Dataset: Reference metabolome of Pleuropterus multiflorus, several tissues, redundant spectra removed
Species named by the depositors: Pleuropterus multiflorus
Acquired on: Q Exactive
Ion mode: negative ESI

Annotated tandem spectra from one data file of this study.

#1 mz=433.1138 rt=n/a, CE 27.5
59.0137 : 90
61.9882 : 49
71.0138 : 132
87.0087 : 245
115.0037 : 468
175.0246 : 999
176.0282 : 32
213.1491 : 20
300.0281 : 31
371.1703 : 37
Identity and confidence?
Tentative composition C21H21O10-. (p = 0.89)

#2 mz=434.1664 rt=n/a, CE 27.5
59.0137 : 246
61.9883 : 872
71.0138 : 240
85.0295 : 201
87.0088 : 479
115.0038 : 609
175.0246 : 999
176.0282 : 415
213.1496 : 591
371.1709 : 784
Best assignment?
Tentative composition C18H28NO11-. (p = 0.59)

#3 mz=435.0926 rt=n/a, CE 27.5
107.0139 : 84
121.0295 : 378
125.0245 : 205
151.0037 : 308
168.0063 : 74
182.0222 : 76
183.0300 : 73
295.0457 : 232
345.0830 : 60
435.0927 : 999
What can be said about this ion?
Fragment formulas: 295.0457 C13H11O8-, 183.0300 C8H7O5-, 125.0245 C6H5O3-, 121.0295 C7H5O2-. C20H19O11-; most likely C20H20O11 as [M-H]-. No structure assigned. (p = 0.98)
